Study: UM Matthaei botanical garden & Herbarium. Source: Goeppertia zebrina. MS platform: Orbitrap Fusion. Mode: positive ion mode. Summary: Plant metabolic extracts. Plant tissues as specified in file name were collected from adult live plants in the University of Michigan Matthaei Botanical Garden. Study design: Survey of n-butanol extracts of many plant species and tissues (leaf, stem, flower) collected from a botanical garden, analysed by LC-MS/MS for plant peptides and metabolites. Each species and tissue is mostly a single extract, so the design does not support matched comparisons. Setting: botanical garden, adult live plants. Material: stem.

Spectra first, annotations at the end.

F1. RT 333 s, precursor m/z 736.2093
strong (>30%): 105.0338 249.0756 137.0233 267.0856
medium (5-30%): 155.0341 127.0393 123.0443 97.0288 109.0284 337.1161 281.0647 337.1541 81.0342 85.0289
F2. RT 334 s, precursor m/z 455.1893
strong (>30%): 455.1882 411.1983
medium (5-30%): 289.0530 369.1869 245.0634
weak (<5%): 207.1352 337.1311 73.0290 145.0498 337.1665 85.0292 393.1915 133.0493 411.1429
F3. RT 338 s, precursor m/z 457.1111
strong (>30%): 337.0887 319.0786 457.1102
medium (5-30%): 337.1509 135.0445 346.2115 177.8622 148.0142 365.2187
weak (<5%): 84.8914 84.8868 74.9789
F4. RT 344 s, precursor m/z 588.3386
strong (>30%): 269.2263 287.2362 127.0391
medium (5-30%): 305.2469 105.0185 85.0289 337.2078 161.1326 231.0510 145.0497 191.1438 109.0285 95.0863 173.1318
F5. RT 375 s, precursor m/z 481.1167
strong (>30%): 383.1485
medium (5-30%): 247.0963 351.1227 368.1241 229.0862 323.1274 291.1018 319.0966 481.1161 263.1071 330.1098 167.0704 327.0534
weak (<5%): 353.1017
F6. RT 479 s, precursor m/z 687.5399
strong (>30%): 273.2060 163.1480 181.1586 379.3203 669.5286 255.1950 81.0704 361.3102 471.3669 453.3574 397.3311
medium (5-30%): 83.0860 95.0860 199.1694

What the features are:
F1 (736.2093): Ion C33H38NO18+, likely [M+NH4]+ of C33H34O18; structure open. Class: Organooxygen compounds.
Peaks:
81.0342 C5H5O+
85.0289 C4H5O2+
97.0288 C5H5O2+
105.0338 C7H5O+
109.0284 C6H5O2+
123.0443 C7H7O2+
127.0393 C6H7O3+
137.0233 C7H5O3+
155.0341 C7H7O4+
249.0756 C13H13O5+
267.0856 C13H15O6+
281.0647 C13H13O7+
F2 (455.1893): Ion C20H32NaO10+, likely [M+Na]+ of C20H32O10; structure open.
Peaks:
73.0290 C3H5O2+
85.0292 C4H5O2+
133.0493 C5H9O4+
145.0498 C6H9O4+
207.1352 C11H20NaO2+
245.0634 C8H14NaO7+
289.0530 C9H14NaO9+
337.1665 C18H25O6+
369.1869 C17H30NaO7+
411.1983 C19H32NaO8+
455.1882 C20H32NaO10+ precursor
F3 (457.1111): Ion C21H22NaO10+, likely [M+Na]+ of C21H22O10; structure open.
Peaks:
135.0445 C8H7O2+
319.0786 C14H16NaO7+
337.0887 C14H18NaO8+
457.1102 C21H22NaO10+ precursor
F4 (588.3386): Ion C29H50NO11+, likely [M+NH4]+ of C29H46O11; structure open.
Peaks:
85.0289 C4H5O2+
95.0863 C7H11+
105.0185 C3H5O4+
109.0285 C6H5O2+
127.0391 C6H7O3+
145.0497 C6H9O4+
161.1326 C12H17+
173.1318 C13H17+
191.1438 C13H19O+
231.0510 C9H11O7+
269.2263 C20H29+
287.2362 C20H31O+
305.2469 C20H33O2+
F5 (481.1167): Ion formula C22H25O10S+; adduct and structure open.
Peaks:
167.0704 C9H11O3+
229.0862 C14H13O3+
247.0963 C14H15O4+
263.1071 C18H15O2+
291.1018 C19H15O3+
319.0966 C20H15O4+
323.1274 C20H19O4+
327.0534 C14H15O7S+
351.1227 C21H19O5+
353.1017 C20H17O6+
368.1241 C21H20O6+•
383.1485 C22H23O6+
481.1161 C22H25O10S+ precursor
F6 (687.5399): Ion C39H75O9+, likely [M+H]+ of C39H74O9; structure open.
Peaks:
81.0704 C6H9+
83.0860 C6H11+
95.0860 C7H11+
163.1480 C12H19+
181.1586 C12H21O+
199.1694 C12H23O2+
255.1950 C15H27O3+
273.2060 C15H29O4+
361.3102 C24H41O2+
379.3203 C24H43O3+
397.3311 C24H45O4+
453.3574 C27H49O5+
471.3669 C27H51O6+
669.5286 C39H73O8+
